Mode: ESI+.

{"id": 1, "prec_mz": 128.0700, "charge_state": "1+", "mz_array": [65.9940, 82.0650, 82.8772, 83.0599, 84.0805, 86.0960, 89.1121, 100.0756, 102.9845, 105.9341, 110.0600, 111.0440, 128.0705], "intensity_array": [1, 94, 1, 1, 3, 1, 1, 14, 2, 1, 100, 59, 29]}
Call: Ion formula C6H10NO2+; adduct and structure open. Eluted at 16.6 min.
Assigned peaks: m/z 82.0650 C5H8N+ loss of CH2O2 | m/z 100.0756 C5H10NO+ loss of CO | m/z 110.0600 C6H8NO+ loss of H2O | m/z 111.0440 C6H7O2+ loss of NH3 | m/z 128.0705 C6H10NO2+ (precursor)

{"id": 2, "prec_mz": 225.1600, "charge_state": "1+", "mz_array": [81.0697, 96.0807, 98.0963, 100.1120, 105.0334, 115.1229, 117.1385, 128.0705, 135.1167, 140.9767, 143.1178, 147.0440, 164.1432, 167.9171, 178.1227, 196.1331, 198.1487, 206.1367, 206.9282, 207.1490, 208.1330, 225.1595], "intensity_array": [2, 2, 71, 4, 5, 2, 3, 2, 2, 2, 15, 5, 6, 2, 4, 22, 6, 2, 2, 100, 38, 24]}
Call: Ion formula C12H21N2O2+; adduct and structure open. Eluted at 16.6 min.
Assigned peaks: m/z 98.0963 C6H12N+ | m/z 105.0334 C7H5O+ | m/z 143.1178 C7H15N2O+ loss of C5H6O | m/z 164.1432 C11H18N+ loss of CH3NO2 | m/z 196.1331 C11H18NO2+ loss of CH3N | m/z 198.1487 C11H20NO2+ loss of HCN | m/z 207.1490 C12H19N2O+ loss of H2O | m/z 208.1330 C12H18NO2+ loss of NH3 | m/z 225.1595 C12H21N2O2+ (precursor)

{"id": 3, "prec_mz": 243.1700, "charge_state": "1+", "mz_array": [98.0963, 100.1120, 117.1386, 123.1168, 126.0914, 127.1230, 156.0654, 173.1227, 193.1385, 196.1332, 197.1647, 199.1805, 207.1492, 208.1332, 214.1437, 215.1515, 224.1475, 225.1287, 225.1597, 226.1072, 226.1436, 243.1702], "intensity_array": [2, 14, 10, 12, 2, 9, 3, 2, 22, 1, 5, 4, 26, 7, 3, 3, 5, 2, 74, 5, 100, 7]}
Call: Likely formula C12H22N2O3 ([M+H]+, ion C12H23N2O3+). Eluted at 16.7 min.
Assigned peaks: m/z 100.1120 C6H14N+ | m/z 117.1386 C6H17N2+ | m/z 123.1168 C9H15+ | m/z 127.1230 C7H15N2+ | m/z 197.1647 C11H21N2O+ loss of CH2O2 | m/z 207.1492 C12H19N2O+ loss of 2 H2O | m/z 208.1332 C12H18NO2+ loss of H2O + NH3 | m/z 225.1597 C12H21N2O2+ loss of H2O | m/z 226.1436 C12H20NO3+ loss of NH3 | m/z 243.1702 C12H23N2O3+ (precursor)
Structure candidates for C12H22N2O3 [M+H]+, most likely first: NCCCCCCNC(=O)CC=CCC(=O)O (in silico) 14% | not listed 86%

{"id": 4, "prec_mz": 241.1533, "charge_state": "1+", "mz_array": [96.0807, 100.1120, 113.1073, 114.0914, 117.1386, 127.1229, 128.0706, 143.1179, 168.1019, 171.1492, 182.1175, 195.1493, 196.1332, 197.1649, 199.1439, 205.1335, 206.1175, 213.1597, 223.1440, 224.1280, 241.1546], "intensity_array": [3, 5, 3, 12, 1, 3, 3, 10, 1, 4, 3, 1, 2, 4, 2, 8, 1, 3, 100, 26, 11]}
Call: Likely formula C12H20N2O3 ([M+H]+, ion C12H21N2O3+). Eluted at 17.0 min.
Assigned peaks: m/z 100.1120 C6H14N+ | m/z 114.0914 C6H12NO+ | m/z 143.1179 C7H15N2O+ loss of C5H6O2 | m/z 171.1492 C9H19N2O+ loss of C3H2O2 | m/z 197.1649 C11H21N2O+ loss of CO2 | m/z 205.1335 C12H17N2O+ loss of 2 H2O | m/z 223.1440 C12H19N2O2+ loss of H2O | m/z 224.1280 C12H18NO3+ loss of NH3 | m/z 241.1546 C12H21N2O3+ (precursor)

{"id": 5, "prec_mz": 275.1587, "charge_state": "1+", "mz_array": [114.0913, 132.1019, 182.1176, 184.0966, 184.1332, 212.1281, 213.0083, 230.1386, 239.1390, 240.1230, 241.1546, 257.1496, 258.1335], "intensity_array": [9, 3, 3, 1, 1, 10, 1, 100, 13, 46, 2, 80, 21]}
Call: Best ion formula, uncertain: C12H23N2O5+. Eluted at 17.0 min.
Assigned peaks: m/z 114.0913 C6H12NO+ | m/z 212.1281 C11H18NO3+ loss of CH5NO2 | m/z 230.1386 C11H20NO4+ loss of CH3NO | m/z 239.1390 C12H19N2O3+ loss of 2 H2O | m/z 240.1230 C12H18NO4+ loss of H2O + NH3 | m/z 257.1496 C12H21N2O4+ loss of H2O | m/z 258.1335 C12H20NO5+ loss of NH3

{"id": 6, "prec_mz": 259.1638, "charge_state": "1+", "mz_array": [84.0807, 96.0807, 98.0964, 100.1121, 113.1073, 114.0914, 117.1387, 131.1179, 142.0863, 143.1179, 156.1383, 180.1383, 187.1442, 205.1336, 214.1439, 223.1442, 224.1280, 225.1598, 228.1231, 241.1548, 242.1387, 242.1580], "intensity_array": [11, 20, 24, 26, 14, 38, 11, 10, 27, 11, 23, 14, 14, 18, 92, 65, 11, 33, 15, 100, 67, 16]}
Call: Likely formula C12H22N2O4 ([M+H]+, ion C12H23N2O4+). Eluted at 17.2 min.
Assigned peaks: m/z 84.0807 C5H10N+ | m/z 96.0807 C6H10N+ | m/z 98.0964 C6H12N+ | m/z 100.1121 C6H14N+ | m/z 113.1073 C6H13N2+ | m/z 114.0914 C6H12NO+ | m/z 117.1387 C6H17N2+ | m/z 131.1179 C6H15N2O+ | m/z 142.0863 C7H12NO2+ | m/z 143.1179 C7H15N2O+ | m/z 156.1383 C9H18NO+ | m/z 180.1383 C11H18NO+ loss of CH5NO3 | m/z 187.1442 C9H19N2O2+ loss of C3H4O2 | m/z 205.1336 C12H17N2O+ loss of 3 H2O | m/z 214.1439 C11H20NO3+ loss of CH3NO | m/z 223.1442 C12H19N2O2+ loss of 2 H2O | m/z 224.1280 C12H18NO3+ loss of H2O + NH3 | m/z 228.1231 C11H18NO4+ loss of CH5N | m/z 241.1548 C12H21N2O3+ loss of H2O | m/z 242.1387 C12H20NO4+ loss of NH3

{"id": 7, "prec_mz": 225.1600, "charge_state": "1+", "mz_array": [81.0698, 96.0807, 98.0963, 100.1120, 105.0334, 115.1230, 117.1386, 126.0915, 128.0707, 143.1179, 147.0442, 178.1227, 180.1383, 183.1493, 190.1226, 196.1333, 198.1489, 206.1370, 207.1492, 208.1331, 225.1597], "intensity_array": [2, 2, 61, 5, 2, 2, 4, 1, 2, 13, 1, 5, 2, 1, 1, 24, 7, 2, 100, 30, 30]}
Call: Ion formula C12H21N2O2+; adduct and structure open. Eluted at 17.2 min.
Assigned peaks: m/z 98.0963 C6H12N+ | m/z 100.1120 C6H14N+ | m/z 143.1179 C7H15N2O+ loss of C5H6O | m/z 178.1227 C11H16NO+ loss of CH5NO | m/z 196.1333 C11H18NO2+ loss of CH3N | m/z 198.1489 C11H20NO2+ loss of HCN | m/z 207.1492 C12H19N2O+ loss of H2O | m/z 208.1331 C12H18NO2+ loss of NH3 | m/z 225.1597 C12H21N2O2+ (precursor)

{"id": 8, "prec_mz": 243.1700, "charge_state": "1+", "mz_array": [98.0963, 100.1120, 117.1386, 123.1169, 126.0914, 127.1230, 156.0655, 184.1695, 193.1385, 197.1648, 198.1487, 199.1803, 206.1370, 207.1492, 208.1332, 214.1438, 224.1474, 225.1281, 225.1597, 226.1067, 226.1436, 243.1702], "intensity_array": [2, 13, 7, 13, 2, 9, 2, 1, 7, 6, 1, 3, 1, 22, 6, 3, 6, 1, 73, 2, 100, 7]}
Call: Likely formula C12H22N2O3 ([M+H]+, ion C12H23N2O3+). Eluted at 17.2 min.
Assigned peaks: m/z 100.1120 C6H14N+ | m/z 117.1386 C6H17N2+ | m/z 123.1169 C9H15+ | m/z 127.1230 C7H15N2+ | m/z 197.1648 C11H21N2O+ loss of CH2O2 | m/z 207.1492 C12H19N2O+ loss of 2 H2O | m/z 208.1332 C12H18NO2+ loss of H2O + NH3 | m/z 225.1597 C12H21N2O2+ loss of H2O | m/z 226.1436 C12H20NO3+ loss of NH3 | m/z 243.1702 C12H23N2O3+ (precursor)
Structure candidates for C12H22N2O3 [M+H]+, most likely first: NCCCCCCNC(=O)CC=CCC(=O)O (in silico) 14% | not listed 86%

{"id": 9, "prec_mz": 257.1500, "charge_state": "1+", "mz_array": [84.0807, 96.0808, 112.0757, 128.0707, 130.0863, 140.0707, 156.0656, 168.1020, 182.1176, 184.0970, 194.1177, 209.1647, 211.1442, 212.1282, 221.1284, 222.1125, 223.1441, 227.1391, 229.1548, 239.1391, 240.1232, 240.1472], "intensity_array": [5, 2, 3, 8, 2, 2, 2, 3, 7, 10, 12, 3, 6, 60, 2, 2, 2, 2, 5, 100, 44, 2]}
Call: Best ion formula, uncertain: C12H21N2O4+. Eluted at 17.3 min.
Assigned peaks: m/z 84.0807 C5H10N+ | m/z 128.0707 C6H10NO2+ | m/z 182.1176 C10H16NO2+ loss of C2H5NO2 | m/z 184.0970 C9H14NO3+ loss of C3H7NO | m/z 194.1177 C11H16NO2+ loss of CH5NO2 | m/z 211.1442 C11H19N2O2+ loss of CH2O2 | m/z 212.1282 C11H18NO3+ loss of CH3NO | m/z 229.1548 C11H21N2O3+ loss of CO | m/z 239.1391 C12H19N2O3+ loss of H2O | m/z 240.1232 C12H18NO4+ loss of NH3

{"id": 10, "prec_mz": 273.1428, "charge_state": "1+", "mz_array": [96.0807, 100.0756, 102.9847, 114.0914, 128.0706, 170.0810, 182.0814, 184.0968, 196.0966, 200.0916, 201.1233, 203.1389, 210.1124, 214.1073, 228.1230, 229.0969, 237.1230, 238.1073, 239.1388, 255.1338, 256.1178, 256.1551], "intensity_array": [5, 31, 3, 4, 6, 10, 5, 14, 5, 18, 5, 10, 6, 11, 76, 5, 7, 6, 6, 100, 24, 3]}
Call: Best ion formula, uncertain: C12H21N2O5+. Eluted at 17.4 min.
Assigned peaks: m/z 96.0807 C6H10N+ | m/z 100.0756 C5H10NO+ | m/z 128.0706 C6H10NO2+ | m/z 170.0810 C8H12NO3+ | m/z 182.0814 C9H12NO3+ loss of C3H9NO2 | m/z 184.0968 C9H14NO3+ loss of C3H7NO2 | m/z 196.0966 C10H14NO3+ loss of C2H7NO2 | m/z 200.0916 C9H14NO4+ loss of C3H7NO | m/z 201.1233 C9H17N2O3+ loss of C3H4O2 | m/z 203.1389 C9H19N2O3+ loss of C3H2O2 | m/z 210.1124 C11H16NO3+ loss of CH5NO2 | m/z 214.1073 C10H16NO4+ loss of C2H5NO | m/z 228.1230 C11H18NO4+ loss of CH3NO | m/z 237.1230 C12H17N2O3+ loss of 2 H2O | m/z 238.1073 C12H16NO4+ loss of H2O + NH3 | m/z 255.1338 C12H19N2O4+ loss of H2O | m/z 256.1178 C12H18NO5+ loss of NH3

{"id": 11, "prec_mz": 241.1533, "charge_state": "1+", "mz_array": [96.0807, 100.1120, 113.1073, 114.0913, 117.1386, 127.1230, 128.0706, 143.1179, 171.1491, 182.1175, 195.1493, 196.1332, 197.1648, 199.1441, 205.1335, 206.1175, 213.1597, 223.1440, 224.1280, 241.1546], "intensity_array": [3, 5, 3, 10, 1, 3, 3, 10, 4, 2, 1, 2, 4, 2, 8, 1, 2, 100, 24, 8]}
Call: Likely formula C12H20N2O3 ([M+H]+, ion C12H21N2O3+). Eluted at 17.6 min.
Assigned peaks: m/z 100.1120 C6H14N+ | m/z 114.0913 C6H12NO+ | m/z 143.1179 C7H15N2O+ loss of C5H6O2 | m/z 205.1335 C12H17N2O+ loss of 2 H2O | m/z 223.1440 C12H19N2O2+ loss of H2O | m/z 224.1280 C12H18NO3+ loss of NH3 | m/z 241.1546 C12H21N2O3+ (precursor)

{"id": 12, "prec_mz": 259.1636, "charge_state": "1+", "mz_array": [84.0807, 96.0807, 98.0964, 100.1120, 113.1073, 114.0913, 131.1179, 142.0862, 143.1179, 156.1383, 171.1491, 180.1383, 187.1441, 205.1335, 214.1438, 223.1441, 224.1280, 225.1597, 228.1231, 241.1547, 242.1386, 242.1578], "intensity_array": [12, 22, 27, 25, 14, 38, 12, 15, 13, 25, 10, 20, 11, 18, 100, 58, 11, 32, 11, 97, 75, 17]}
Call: Likely formula C12H22N2O4 ([M+H]+, ion C12H23N2O4+). Eluted at 17.8 min.
Assigned peaks: m/z 84.0807 C5H10N+ | m/z 96.0807 C6H10N+ | m/z 98.0964 C6H12N+ | m/z 100.1120 C6H14N+ | m/z 113.1073 C6H13N2+ | m/z 114.0913 C6H12NO+ | m/z 131.1179 C6H15N2O+ | m/z 142.0862 C7H12NO2+ | m/z 143.1179 C7H15N2O+ | m/z 156.1383 C9H18NO+ | m/z 171.1491 C9H19N2O+ loss of C3H4O3 | m/z 180.1383 C11H18NO+ loss of CH5NO3 | m/z 187.1441 C9H19N2O2+ loss of C3H4O2 | m/z 205.1335 C12H17N2O+ loss of 3 H2O | m/z 214.1438 C11H20NO3+ loss of CH3NO | m/z 223.1441 C12H19N2O2+ loss of 2 H2O | m/z 224.1280 C12H18NO3+ loss of H2O + NH3 | m/z 228.1231 C11H18NO4+ loss of CH5N | m/z 241.1547 C12H21N2O3+ loss of H2O | m/z 242.1386 C12H20NO4+ loss of NH3

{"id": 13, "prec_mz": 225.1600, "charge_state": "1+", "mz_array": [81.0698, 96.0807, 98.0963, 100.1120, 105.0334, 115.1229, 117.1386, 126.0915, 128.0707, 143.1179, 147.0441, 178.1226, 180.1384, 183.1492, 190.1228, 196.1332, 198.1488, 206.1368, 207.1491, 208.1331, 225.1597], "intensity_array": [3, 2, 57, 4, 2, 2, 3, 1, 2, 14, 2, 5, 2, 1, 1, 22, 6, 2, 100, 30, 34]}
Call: Ion formula C12H21N2O2+; adduct and structure open. Co-elutes with scan 12, which gives this ion as a fragment: possibly formed in the source. Eluted at 17.8 min.
Assigned peaks: m/z 98.0963 C6H12N+ | m/z 100.1120 C6H14N+ | m/z 143.1179 C7H15N2O+ loss of C5H6O | m/z 178.1226 C11H16NO+ loss of CH5NO | m/z 196.1332 C11H18NO2+ loss of CH3N | m/z 198.1488 C11H20NO2+ loss of HCN | m/z 207.1491 C12H19N2O+ loss of H2O | m/z 208.1331 C12H18NO2+ loss of NH3 | m/z 225.1597 C12H21N2O2+ (precursor)

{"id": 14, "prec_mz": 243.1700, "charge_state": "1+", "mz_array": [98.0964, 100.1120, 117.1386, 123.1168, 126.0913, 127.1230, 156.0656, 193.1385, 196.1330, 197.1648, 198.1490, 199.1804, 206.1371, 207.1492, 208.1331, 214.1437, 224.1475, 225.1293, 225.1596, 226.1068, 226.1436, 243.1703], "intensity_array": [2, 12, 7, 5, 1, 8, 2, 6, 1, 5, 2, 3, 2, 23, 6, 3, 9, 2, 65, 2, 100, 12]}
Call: Likely formula C12H22N2O3 ([M+H]+, ion C12H23N2O3+). Eluted at 17.8 min.
Assigned peaks: m/z 100.1120 C6H14N+ | m/z 117.1386 C6H17N2+ | m/z 123.1168 C9H15+ | m/z 127.1230 C7H15N2+ | m/z 197.1648 C11H21N2O+ loss of CH2O2 | m/z 207.1492 C12H19N2O+ loss of 2 H2O | m/z 208.1331 C12H18NO2+ loss of H2O + NH3 | m/z 225.1596 C12H21N2O2+ loss of H2O | m/z 226.1436 C12H20NO3+ loss of NH3 | m/z 243.1703 C12H23N2O3+ (precursor)
Structure candidates for C12H22N2O3 [M+H]+, most likely first: NCCCCCCNC(=O)CC=CCC(=O)O (in silico) 14% | not listed 86%

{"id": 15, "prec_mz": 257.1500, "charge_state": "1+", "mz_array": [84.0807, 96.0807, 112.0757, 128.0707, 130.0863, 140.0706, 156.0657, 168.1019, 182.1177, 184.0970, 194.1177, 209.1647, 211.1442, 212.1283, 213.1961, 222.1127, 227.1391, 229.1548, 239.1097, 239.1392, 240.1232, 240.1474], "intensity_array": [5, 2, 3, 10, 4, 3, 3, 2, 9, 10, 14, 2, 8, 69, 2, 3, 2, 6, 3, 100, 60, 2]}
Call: Best ion formula, uncertain: C12H21N2O4+. Eluted at 17.9 min.
Assigned peaks: m/z 84.0807 C5H10N+ | m/z 128.0707 C6H10NO2+ | m/z 182.1177 C10H16NO2+ loss of C2H5NO2 | m/z 184.0970 C9H14NO3+ loss of C3H7NO | m/z 194.1177 C11H16NO2+ loss of CH5NO2 | m/z 211.1442 C11H19N2O2+ loss of CH2O2 | m/z 212.1283 C11H18NO3+ loss of CH3NO | m/z 229.1548 C11H21N2O3+ loss of CO | m/z 239.1392 C12H19N2O3+ loss of H2O | m/z 240.1232 C12H18NO4+ loss of NH3

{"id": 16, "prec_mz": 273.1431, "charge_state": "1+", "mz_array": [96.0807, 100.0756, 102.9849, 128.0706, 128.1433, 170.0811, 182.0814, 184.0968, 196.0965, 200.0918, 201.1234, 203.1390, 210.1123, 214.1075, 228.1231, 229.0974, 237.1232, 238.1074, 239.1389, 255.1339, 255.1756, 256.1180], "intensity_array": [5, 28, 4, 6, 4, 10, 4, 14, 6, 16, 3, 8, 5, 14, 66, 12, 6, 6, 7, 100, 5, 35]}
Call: Best ion formula, uncertain: C12H21N2O5+. Eluted at 18.0 min.
Assigned peaks: m/z 96.0807 C6H10N+ | m/z 100.0756 C5H10NO+ | m/z 128.0706 C6H10NO2+ | m/z 128.1433 C8H18N+ | m/z 170.0811 C8H12NO3+ | m/z 184.0968 C9H14NO3+ loss of C3H7NO2 | m/z 196.0965 C10H14NO3+ loss of C2H7NO2 | m/z 200.0918 C9H14NO4+ loss of C3H7NO | m/z 203.1390 C9H19N2O3+ loss of C3H2O2 | m/z 210.1123 C11H16NO3+ loss of CH5NO2 | m/z 214.1075 C10H16NO4+ loss of C2H5NO | m/z 228.1231 C11H18NO4+ loss of CH3NO | m/z 237.1232 C12H17N2O3+ loss of 2 H2O | m/z 238.1074 C12H16NO4+ loss of H2O + NH3 | m/z 255.1339 C12H19N2O4+ loss of H2O | m/z 256.1180 C12H18NO5+ loss of NH3

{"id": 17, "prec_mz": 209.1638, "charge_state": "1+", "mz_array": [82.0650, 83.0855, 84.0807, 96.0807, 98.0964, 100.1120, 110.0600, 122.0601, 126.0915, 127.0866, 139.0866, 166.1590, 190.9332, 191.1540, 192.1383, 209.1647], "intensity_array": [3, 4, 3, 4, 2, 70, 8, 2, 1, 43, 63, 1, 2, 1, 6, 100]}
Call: Ion formula C12H21N2O+; adduct and structure open. Eluted at 18.1 min.
Assigned peaks: m/z 82.0650 C5H8N+ | m/z 83.0855 C6H11+ | m/z 84.0807 C5H10N+ | m/z 96.0807 C6H10N+ | m/z 100.1120 C6H14N+ | m/z 110.0600 C6H8NO+ loss of C6H13N | m/z 127.0866 C6H11N2O+ loss of C6H10 | m/z 139.0866 C7H11N2O+ loss of C5H10 | m/z 192.1383 C12H18NO+ loss of NH3 | m/z 209.1647 C12H21N2O+ (precursor)

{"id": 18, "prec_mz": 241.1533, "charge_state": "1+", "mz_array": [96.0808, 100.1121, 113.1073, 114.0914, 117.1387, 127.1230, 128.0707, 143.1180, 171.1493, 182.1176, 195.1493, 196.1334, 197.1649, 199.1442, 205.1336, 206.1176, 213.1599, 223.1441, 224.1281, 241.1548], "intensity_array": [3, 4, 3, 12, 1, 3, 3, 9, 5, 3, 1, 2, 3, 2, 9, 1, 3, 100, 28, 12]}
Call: Likely formula C12H20N2O3 ([M+H]+, ion C12H21N2O3+). Eluted at 18.1 min.
Assigned peaks: m/z 100.1121 C6H14N+ | m/z 114.0914 C6H12NO+ | m/z 143.1180 C7H15N2O+ loss of C5H6O2 | m/z 171.1493 C9H19N2O+ loss of C3H2O2 | m/z 205.1336 C12H17N2O+ loss of 2 H2O | m/z 223.1441 C12H19N2O2+ loss of H2O | m/z 224.1281 C12H18NO3+ loss of NH3 | m/z 241.1548 C12H21N2O3+ (precursor)

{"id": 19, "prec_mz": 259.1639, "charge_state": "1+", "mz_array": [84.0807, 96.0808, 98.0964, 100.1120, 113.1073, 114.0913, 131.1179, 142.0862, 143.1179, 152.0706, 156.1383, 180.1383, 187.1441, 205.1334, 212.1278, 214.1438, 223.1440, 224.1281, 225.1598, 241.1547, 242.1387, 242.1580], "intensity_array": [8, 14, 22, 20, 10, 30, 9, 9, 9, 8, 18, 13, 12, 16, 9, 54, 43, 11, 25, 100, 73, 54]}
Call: Likely formula C12H22N2O4 ([M+H]+, ion C12H23N2O4+). Eluted at 18.3 min.
Assigned peaks: m/z 84.0807 C5H10N+ | m/z 96.0808 C6H10N+ | m/z 98.0964 C6H12N+ | m/z 100.1120 C6H14N+ | m/z 113.1073 C6H13N2+ | m/z 114.0913 C6H12NO+ | m/z 131.1179 C6H15N2O+ | m/z 142.0862 C7H12NO2+ | m/z 143.1179 C7H15N2O+ | m/z 156.1383 C9H18NO+ | m/z 180.1383 C11H18NO+ loss of CH5NO3 | m/z 187.1441 C9H19N2O2+ loss of C3H4O2 | m/z 205.1334 C12H17N2O+ loss of 3 H2O | m/z 212.1278 C11H18NO3+ loss of CH5NO | m/z 214.1438 C11H20NO3+ loss of CH3NO | m/z 223.1440 C12H19N2O2+ loss of 2 H2O | m/z 224.1281 C12H18NO3+ loss of H2O + NH3 | m/z 241.1547 C12H21N2O3+ loss of H2O | m/z 242.1387 C12H20NO4+ loss of NH3

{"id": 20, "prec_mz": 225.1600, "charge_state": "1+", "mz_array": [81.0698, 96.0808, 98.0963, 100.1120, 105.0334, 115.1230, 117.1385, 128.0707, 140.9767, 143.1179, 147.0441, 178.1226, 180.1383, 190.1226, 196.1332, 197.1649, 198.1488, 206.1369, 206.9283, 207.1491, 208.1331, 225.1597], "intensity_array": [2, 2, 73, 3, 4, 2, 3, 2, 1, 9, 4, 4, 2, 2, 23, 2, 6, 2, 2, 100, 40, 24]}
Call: Ion formula C12H21N2O2+; adduct and structure open. Eluted at 18.3 min.
Assigned peaks: m/z 98.0963 C6H12N+ | m/z 105.0334 C7H5O+ | m/z 143.1179 C7H15N2O+ loss of C5H6O | m/z 178.1226 C11H16NO+ loss of CH5NO | m/z 196.1332 C11H18NO2+ loss of CH3N | m/z 198.1488 C11H20NO2+ loss of HCN | m/z 207.1491 C12H19N2O+ loss of H2O | m/z 208.1331 C12H18NO2+ loss of NH3 | m/z 225.1597 C12H21N2O2+ (precursor)

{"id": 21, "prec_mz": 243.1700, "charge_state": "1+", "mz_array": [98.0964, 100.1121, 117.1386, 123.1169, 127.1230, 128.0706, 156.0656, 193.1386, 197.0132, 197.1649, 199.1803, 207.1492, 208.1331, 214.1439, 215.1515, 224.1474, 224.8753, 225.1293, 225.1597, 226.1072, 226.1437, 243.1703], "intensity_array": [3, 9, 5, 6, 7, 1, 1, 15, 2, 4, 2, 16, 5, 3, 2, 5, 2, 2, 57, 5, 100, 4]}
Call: Likely formula C12H22N2O3 ([M+H]+, ion C12H23N2O3+). Eluted at 18.3 min.
Assigned peaks: m/z 100.1121 C6H14N+ | m/z 117.1386 C6H17N2+ | m/z 123.1169 C9H15+ | m/z 127.1230 C7H15N2+ | m/z 197.1649 C11H21N2O+ loss of CH2O2 | m/z 207.1492 C12H19N2O+ loss of 2 H2O | m/z 208.1331 C12H18NO2+ loss of H2O + NH3 | m/z 225.1597 C12H21N2O2+ loss of H2O | m/z 226.1437 C12H20NO3+ loss of NH3 | m/z 243.1703 C12H23N2O3+ (precursor)
Structure candidates for C12H22N2O3 [M+H]+, most likely first: NCCCCCCNC(=O)CC=CCC(=O)O (in silico) 14% | not listed 86%

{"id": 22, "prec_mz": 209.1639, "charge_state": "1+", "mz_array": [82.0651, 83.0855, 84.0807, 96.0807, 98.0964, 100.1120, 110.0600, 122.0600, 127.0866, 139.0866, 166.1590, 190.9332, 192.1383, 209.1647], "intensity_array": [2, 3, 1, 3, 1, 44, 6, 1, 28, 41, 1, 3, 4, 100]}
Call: Likely formula C12H20N2O ([M+H]+, ion C12H21N2O+). Eluted at 18.6 min.
Assigned peaks: m/z 82.0651 C5H8N+ | m/z 83.0855 C6H11+ | m/z 96.0807 C6H10N+ | m/z 100.1120 C6H14N+ | m/z 110.0600 C6H8NO+ loss of C6H13N | m/z 127.0866 C6H11N2O+ loss of C6H10 | m/z 139.0866 C7H11N2O+ loss of C5H10 | m/z 192.1383 C12H18NO+ loss of NH3 | m/z 209.1647 C12H21N2O+ (precursor)

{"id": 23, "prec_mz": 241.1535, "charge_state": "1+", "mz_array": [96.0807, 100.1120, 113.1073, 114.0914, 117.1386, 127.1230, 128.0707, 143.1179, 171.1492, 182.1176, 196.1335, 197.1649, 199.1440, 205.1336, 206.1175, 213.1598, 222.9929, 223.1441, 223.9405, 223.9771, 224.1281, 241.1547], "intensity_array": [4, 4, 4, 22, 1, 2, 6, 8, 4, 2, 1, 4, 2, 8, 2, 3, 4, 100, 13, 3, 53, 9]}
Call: Likely formula C12H20N2O3 ([M+H]+, ion C12H21N2O3+). Eluted at 18.7 min.
Assigned peaks: m/z 113.1073 C6H13N2+ | m/z 114.0914 C6H12NO+ | m/z 128.0707 C6H10NO2+ | m/z 143.1179 C7H15N2O+ loss of C5H6O2 | m/z 171.1492 C9H19N2O+ loss of C3H2O2 | m/z 205.1336 C12H17N2O+ loss of 2 H2O | m/z 223.1441 C12H19N2O2+ loss of H2O | m/z 224.1281 C12H18NO3+ loss of NH3 | m/z 241.1547 C12H21N2O3+ (precursor)

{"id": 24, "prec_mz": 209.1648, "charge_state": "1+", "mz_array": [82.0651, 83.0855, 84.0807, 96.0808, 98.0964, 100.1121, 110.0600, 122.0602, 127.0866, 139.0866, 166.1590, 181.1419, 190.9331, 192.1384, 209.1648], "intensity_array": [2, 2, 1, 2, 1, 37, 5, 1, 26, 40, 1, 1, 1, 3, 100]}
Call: Ion formula C12H21N2O+; adduct and structure open. Eluted at 19.2 min.
Assigned peaks: m/z 83.0855 C6H11+ | m/z 96.0808 C6H10N+ | m/z 100.1121 C6H14N+ | m/z 110.0600 C6H8NO+ loss of C6H13N | m/z 127.0866 C6H11N2O+ loss of C6H10 | m/z 139.0866 C7H11N2O+ loss of C5H10 | m/z 192.1384 C12H18NO+ loss of NH3 | m/z 209.1648 C12H21N2O+ (precursor)

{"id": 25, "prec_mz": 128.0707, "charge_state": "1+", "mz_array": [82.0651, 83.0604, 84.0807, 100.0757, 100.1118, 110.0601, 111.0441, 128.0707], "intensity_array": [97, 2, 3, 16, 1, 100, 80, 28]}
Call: Ion formula C6H10NO2+; adduct and structure open. Eluted at 19.5 min.
Assigned peaks: m/z 82.0651 C5H8N+ loss of CH2O2 | m/z 100.0757 C5H10NO+ loss of CO | m/z 110.0601 C6H8NO+ loss of H2O | m/z 111.0441 C6H7O2+ loss of NH3 | m/z 128.0707 C6H10NO2+ (precursor)

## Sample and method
Source given for the study: environmental samples
MS platform: LTQ Orbitrap Velos Pro
Setting: Laurel stream
Treatment: DBNPA biocide
Material: stream water
Microcosm type: abiotic
Health: hydraulic fracturing impacted
Time: day 0
Study: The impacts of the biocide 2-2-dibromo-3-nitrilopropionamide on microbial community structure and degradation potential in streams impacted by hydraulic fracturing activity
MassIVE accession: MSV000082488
